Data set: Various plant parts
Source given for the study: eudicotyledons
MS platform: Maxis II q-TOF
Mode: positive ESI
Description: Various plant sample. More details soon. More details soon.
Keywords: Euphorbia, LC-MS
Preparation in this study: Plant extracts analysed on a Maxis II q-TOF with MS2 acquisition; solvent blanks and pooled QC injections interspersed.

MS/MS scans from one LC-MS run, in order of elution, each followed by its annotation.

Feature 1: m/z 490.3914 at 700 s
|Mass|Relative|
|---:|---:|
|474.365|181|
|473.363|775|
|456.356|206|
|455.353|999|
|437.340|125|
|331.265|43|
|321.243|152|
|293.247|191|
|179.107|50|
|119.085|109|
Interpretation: The ion is C30H52NO4+. Confidence 0.99.
Assigned peaks: m/z 119.085 C9H11+ | m/z 179.107 C11H15O2+ | m/z 293.247 C19H33O2+ | m/z 321.243 C20H33O3+ | m/z 331.265 C22H35O2+ | m/z 455.353 C30H47O3+ loss of H2O + NH3 | m/z 473.363 C30H49O4+ loss of NH3

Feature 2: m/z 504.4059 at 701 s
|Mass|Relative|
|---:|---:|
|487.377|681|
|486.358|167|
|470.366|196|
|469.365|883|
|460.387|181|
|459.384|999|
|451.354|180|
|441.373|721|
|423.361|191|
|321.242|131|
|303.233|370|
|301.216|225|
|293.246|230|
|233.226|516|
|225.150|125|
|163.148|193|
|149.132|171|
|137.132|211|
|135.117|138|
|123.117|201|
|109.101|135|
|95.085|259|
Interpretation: The ion is C31H54NO4+. Confidence 0.98.
Assigned peaks: m/z 95.085 C7H11+ | m/z 109.101 C8H13+ | m/z 137.132 C10H17+ | m/z 225.150 C13H21O3+ | m/z 233.226 C17H29+ | m/z 301.216 C20H29O2+ | m/z 303.233 C20H31O2+ | m/z 321.242 C20H33O3+ | m/z 441.373 C30H49O2+ loss of CH5NO2 | m/z 459.384 C30H51O3+ loss of CH3NO | m/z 487.377 C31H51O4+ loss of NH3

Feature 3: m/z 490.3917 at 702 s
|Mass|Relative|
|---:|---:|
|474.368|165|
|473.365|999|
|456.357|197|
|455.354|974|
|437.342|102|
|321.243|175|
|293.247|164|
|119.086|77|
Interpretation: C30H52NO4+; most likely C30H48O4 as [M+NH4]+. No structure assigned. Confidence 0.99.
Assigned peaks: m/z 119.086 C9H11+ | m/z 293.247 C19H33O2+ | m/z 321.243 C20H33O3+ | m/z 437.342 C30H45O2+ loss of 2 H2O + NH3 | m/z 455.354 C30H47O3+ loss of H2O + NH3 | m/z 473.365 C30H49O4+ loss of NH3

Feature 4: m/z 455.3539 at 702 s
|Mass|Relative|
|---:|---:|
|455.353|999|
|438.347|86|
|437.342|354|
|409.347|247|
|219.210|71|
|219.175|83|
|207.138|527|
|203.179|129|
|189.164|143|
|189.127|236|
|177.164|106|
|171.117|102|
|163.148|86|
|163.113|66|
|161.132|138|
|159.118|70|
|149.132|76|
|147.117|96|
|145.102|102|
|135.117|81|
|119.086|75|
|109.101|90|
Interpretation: The ion is C30H47O3+. Confidence 1.00.
Assigned peaks: m/z 109.101 C8H13+ | m/z 119.086 C9H11+ | m/z 145.102 C11H13+ | m/z 163.113 C11H15O+ | m/z 171.117 C13H15+ | m/z 177.164 C13H21+ | m/z 189.127 C13H17O+ | m/z 189.164 C14H21+ | m/z 203.179 C15H23+ | m/z 207.138 C13H19O2+ | m/z 219.175 C15H23O+ | m/z 409.347 C29H45O+ loss of CH2O2 | m/z 437.342 C30H45O2+ loss of H2O | m/z 455.353 C30H47O3+ (precursor)

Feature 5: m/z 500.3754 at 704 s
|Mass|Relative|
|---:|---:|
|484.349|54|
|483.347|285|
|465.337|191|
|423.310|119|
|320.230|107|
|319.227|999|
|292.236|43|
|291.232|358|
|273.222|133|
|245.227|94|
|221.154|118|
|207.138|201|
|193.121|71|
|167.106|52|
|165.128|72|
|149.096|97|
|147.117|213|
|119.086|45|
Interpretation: C31H50NO4+; most likely C31H46O4 as [M+NH4]+. No structure assigned. Confidence 0.98.
Assigned peaks: m/z 119.086 C9H11+ | m/z 149.096 C10H13O+ | m/z 165.128 C11H17O+ | m/z 207.138 C13H19O2+ | m/z 221.154 C14H21O2+ | m/z 245.227 C18H29+ | m/z 273.222 C19H29O+ | m/z 291.232 C19H31O2+ | m/z 319.227 C20H31O3+ | m/z 465.337 C31H45O3+ loss of H2O + NH3 | m/z 483.347 C31H47O4+ loss of NH3

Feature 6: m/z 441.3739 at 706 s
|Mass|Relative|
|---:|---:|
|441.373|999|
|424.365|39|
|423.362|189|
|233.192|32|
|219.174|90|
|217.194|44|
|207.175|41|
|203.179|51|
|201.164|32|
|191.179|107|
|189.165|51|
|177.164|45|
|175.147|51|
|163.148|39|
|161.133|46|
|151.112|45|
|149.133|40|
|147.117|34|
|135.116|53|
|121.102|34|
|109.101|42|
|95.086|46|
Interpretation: The ion is C30H49O2+. Class: Prenol lipids. Confidence 1.00.
Assigned peaks: m/z 95.086 C7H11+ | m/z 109.101 C8H13+ | m/z 151.112 C10H15O+ | m/z 177.164 C13H21+ | m/z 189.165 C14H21+ | m/z 191.179 C14H23+ | m/z 201.164 C15H21+ | m/z 203.179 C15H23+ | m/z 207.175 C14H23O+ | m/z 219.174 C15H23O+ | m/z 233.192 C16H25O+ | m/z 423.362 C30H47O+ loss of H2O | m/z 441.373 C30H49O2+ (precursor)

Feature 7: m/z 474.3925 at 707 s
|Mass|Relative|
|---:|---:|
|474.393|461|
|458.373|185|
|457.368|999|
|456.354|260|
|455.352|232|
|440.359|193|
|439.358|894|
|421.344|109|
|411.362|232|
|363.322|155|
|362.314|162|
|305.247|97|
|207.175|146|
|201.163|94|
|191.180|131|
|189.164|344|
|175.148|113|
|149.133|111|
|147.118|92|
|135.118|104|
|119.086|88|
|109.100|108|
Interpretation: C30H52NO3+; most likely C30H48O3 as [M+NH4]+. No structure assigned. Confidence 0.95.
Assigned peaks: m/z 119.086 C9H11+ | m/z 189.164 C14H21+ | m/z 191.180 C14H23+ | m/z 201.163 C15H21+ | m/z 207.175 C14H23O+ | m/z 305.247 C20H33O2+ | m/z 411.362 C29H47O+ loss of CH5NO2 | m/z 439.358 C30H47O2+ loss of H2O + NH3 | m/z 457.368 C30H49O3+ loss of NH3 | m/z 474.393 C30H52NO3+ (precursor)

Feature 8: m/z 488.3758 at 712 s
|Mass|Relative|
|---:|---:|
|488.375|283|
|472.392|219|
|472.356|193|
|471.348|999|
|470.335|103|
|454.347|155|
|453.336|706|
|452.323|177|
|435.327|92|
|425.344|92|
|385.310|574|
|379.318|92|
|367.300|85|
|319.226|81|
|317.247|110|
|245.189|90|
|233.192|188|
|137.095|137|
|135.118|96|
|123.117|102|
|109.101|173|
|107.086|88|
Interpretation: The ion is C30H50NO4+. Confidence 0.98.
Assigned peaks: m/z 107.086 C8H11+ | m/z 109.101 C8H13+ | m/z 233.192 C16H25O+ | m/z 317.247 C21H33O2+ | m/z 367.300 C26H39O+ | m/z 385.310 C26H41O2+ | m/z 425.344 C29H45O2+ loss of CH5NO2 | m/z 435.327 C30H43O2+ loss of 2 H2O + NH3 | m/z 453.336 C30H45O3+ loss of H2O + NH3 | m/z 454.347 C30H46O3+• | m/z 471.348 C30H47O4+ loss of NH3 | m/z 472.356 C30H48O4+• | m/z 488.375 C30H50NO4+ (precursor)

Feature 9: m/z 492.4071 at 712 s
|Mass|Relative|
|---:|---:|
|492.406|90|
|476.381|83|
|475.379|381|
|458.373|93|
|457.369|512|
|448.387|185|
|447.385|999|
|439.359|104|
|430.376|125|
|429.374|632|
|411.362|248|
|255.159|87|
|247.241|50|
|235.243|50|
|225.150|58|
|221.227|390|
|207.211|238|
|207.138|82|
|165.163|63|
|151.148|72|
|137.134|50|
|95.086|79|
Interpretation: The ion is C30H54NO4+. Confidence 0.98.
Assigned peaks: m/z 95.086 C7H11+ | m/z 137.134 C10H17+ | m/z 165.163 C12H21+ | m/z 207.138 C13H19O2+ | m/z 207.211 C15H27+ | m/z 221.227 C16H29+ | m/z 225.150 C13H21O3+ | m/z 235.243 C17H31+ | m/z 255.159 C14H23O4+ | m/z 411.362 C29H47O+ loss of CH7NO3 | m/z 429.374 C29H49O2+ loss of CH5NO2 | m/z 439.359 C30H47O2+ loss of 2 H2O + NH3 | m/z 447.385 C29H51O3+ loss of CH3NO | m/z 457.369 C30H49O3+ loss of H2O + NH3 | m/z 475.379 C30H51O4+ loss of NH3 | m/z 492.406 C30H54NO4+ (precursor)

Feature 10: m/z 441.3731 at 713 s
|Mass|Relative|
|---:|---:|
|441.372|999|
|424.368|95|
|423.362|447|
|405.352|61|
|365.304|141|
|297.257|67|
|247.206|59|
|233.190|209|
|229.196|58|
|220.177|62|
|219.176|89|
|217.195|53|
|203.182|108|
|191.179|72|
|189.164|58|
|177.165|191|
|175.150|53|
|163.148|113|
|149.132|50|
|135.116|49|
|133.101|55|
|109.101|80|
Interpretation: The ion is C30H49O2+. Confidence 1.00.
Assigned peaks: m/z 109.101 C8H13+ | m/z 177.165 C13H21+ | m/z 189.164 C14H21+ | m/z 203.182 C15H23+ | m/z 217.195 C16H25+ | m/z 219.176 C15H23O+ | m/z 229.196 C17H25+ | m/z 233.190 C16H25O+ | m/z 247.206 C17H27O+ | m/z 405.352 C30H45+ loss of 2 H2O | m/z 423.362 C30H47O+ loss of H2O | m/z 441.372 C30H49O2+ (precursor)

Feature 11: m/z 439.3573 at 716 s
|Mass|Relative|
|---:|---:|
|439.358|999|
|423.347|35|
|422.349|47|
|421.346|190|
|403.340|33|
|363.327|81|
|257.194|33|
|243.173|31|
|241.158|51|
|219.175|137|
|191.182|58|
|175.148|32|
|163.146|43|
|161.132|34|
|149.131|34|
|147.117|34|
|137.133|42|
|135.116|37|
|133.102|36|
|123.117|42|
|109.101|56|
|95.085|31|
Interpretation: The ion is C30H47O2+. Confidence 0.99.
Assigned peaks: m/z 95.085 C7H11+ | m/z 109.101 C8H13+ | m/z 137.133 C10H17+ | m/z 219.175 C15H23O+ | m/z 241.158 C17H21O+ | m/z 363.327 C24H43O2+ loss of C6H4 | m/z 403.340 C30H43+ loss of 2 H2O | m/z 421.346 C30H45O+ loss of H2O | m/z 439.358 C30H47O2+ (precursor)

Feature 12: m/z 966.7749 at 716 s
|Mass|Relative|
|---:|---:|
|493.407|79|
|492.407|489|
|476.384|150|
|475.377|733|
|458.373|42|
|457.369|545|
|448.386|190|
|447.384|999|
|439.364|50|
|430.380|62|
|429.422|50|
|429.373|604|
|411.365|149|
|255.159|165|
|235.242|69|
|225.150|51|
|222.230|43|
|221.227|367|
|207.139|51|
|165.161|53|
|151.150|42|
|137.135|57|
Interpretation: No confident match or formula.

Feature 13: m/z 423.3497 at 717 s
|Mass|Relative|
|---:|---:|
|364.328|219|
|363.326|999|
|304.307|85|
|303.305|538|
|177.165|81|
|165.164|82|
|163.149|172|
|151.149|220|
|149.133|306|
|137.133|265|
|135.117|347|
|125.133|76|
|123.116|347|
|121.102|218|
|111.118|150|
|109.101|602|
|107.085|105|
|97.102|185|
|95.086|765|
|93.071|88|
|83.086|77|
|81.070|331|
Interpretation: The ion is C26H47O4+. Confidence 0.95.
Assigned peaks: m/z 81.070 C6H9+ | m/z 83.086 C6H11+ | m/z 95.086 C7H11+ | m/z 97.102 C7H13+ | m/z 107.085 C8H11+ | m/z 109.101 C8H13+ | m/z 111.118 C8H15+ | m/z 125.133 C9H17+ | m/z 137.133 C10H17+ | m/z 151.149 C11H19+ | m/z 165.164 C12H21+ | m/z 177.165 C13H21+ | m/z 303.305 C22H39+ | m/z 363.326 C24H43O2+ loss of C2H4O2

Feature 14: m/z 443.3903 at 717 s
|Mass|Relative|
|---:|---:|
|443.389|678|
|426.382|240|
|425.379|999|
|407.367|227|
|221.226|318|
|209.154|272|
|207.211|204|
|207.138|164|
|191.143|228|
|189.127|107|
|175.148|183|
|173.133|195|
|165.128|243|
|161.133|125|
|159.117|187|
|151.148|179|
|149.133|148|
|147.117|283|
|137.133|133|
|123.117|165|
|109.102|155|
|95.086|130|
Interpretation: The ion is C30H51O2+. Confidence 1.00.
Assigned peaks: m/z 95.086 C7H11+ | m/z 109.102 C8H13+ | m/z 137.133 C10H17+ | m/z 151.148 C11H19+ | m/z 165.128 C11H17O+ | m/z 173.133 C13H17+ | m/z 189.127 C13H17O+ | m/z 191.143 C13H19O+ | m/z 207.138 C13H19O2+ | m/z 207.211 C15H27+ | m/z 209.154 C13H21O2+ | m/z 221.226 C16H29+ | m/z 407.367 C30H47+ loss of 2 H2O | m/z 425.379 C30H49O+ loss of H2O | m/z 443.389 C30H51O2+ (precursor)

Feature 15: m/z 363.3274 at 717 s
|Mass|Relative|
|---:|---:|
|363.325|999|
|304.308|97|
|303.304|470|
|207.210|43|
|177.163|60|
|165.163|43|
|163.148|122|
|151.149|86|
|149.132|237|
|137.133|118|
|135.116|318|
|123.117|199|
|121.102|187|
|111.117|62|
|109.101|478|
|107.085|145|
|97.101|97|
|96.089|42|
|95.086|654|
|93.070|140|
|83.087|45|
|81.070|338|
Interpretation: The ion is C24H43O2+. Confidence 1.00.
Assigned peaks: m/z 81.070 C6H9+ | m/z 83.087 C6H11+ | m/z 93.070 C7H9+ | m/z 95.086 C7H11+ | m/z 97.101 C7H13+ | m/z 107.085 C8H11+ | m/z 109.101 C8H13+ | m/z 111.117 C8H15+ | m/z 137.133 C10H17+ | m/z 151.149 C11H19+ | m/z 165.163 C12H21+ | m/z 303.304 C22H39+ loss of C2H4O2 | m/z 363.325 C24H43O2+ (precursor)

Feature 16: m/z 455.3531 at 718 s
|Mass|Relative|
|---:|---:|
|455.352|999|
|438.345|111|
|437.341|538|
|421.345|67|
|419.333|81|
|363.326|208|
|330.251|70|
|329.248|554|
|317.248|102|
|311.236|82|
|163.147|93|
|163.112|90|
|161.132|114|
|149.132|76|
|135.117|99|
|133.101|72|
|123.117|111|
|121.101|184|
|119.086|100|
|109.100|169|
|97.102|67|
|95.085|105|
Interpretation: The ion is C30H47O3+. Confidence 1.00.
Assigned peaks: m/z 95.085 C7H11+ | m/z 97.102 C7H13+ | m/z 119.086 C9H11+ | m/z 163.112 C11H15O+ | m/z 317.248 C21H33O2+ | m/z 329.248 C22H33O2+ | m/z 363.326 C24H43O2+ loss of C6H4O | m/z 419.333 C30H43O+ loss of 2 H2O | m/z 437.341 C30H45O2+ loss of H2O | m/z 455.352 C30H47O3+ (precursor)

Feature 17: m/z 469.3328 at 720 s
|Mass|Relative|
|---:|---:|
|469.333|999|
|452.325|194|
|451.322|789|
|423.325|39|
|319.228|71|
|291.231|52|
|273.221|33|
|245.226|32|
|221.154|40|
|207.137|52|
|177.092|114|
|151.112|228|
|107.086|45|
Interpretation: The ion is C30H45O4+. Confidence 1.00.
Assigned peaks: m/z 107.086 C8H11+ | m/z 151.112 C10H15O+ | m/z 177.092 C11H13O2+ | m/z 221.154 C14H21O2+ | m/z 245.226 C18H29+ | m/z 273.221 C19H29O+ | m/z 291.231 C19H31O2+ | m/z 319.228 C20H31O3+ | m/z 423.325 C29H43O2+ loss of CH2O2 | m/z 451.322 C30H43O3+ loss of H2O | m/z 469.333 C30H45O4+ (precursor)

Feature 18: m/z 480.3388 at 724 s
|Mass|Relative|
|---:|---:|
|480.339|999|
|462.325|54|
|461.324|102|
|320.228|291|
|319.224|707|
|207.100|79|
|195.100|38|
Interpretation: No confident match or formula.

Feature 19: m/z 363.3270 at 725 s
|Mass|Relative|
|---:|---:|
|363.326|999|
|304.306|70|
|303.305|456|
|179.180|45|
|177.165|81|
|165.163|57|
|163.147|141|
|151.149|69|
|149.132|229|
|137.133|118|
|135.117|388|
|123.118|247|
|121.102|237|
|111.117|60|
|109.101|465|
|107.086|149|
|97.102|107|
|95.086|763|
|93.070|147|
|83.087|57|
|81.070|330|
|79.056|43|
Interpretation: The ion is C24H43O2+. Confidence 1.00.
Assigned peaks: m/z 79.056 C6H7+ | m/z 81.070 C6H9+ | m/z 93.070 C7H9+ | m/z 95.086 C7H11+ | m/z 97.102 C7H13+ | m/z 107.086 C8H11+ | m/z 109.101 C8H13+ | m/z 111.117 C8H15+ | m/z 137.133 C10H17+ | m/z 151.149 C11H19+ | m/z 177.165 C13H21+ | m/z 179.180 C13H23+ | m/z 303.305 C22H39+ loss of C2H4O2 | m/z 363.326 C24H43O2+ (precursor)

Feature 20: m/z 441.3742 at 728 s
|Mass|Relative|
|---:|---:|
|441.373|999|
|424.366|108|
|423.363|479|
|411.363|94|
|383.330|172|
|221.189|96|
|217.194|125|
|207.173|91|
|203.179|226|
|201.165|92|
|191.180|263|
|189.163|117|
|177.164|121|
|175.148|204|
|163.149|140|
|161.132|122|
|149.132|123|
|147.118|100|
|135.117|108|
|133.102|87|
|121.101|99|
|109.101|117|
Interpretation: The ion is C30H49O2+. Class: Prenol lipids. Confidence 1.00.
Assigned peaks: m/z 109.101 C8H13+ | m/z 177.164 C13H21+ | m/z 189.163 C14H21+ | m/z 191.180 C14H23+ | m/z 201.165 C15H21+ | m/z 203.179 C15H23+ | m/z 383.330 C27H43O+ loss of C3H6O | m/z 411.363 C29H47O+ loss of CH2O | m/z 423.363 C30H47O+ loss of H2O | m/z 441.373 C30H49O2+ (precursor)
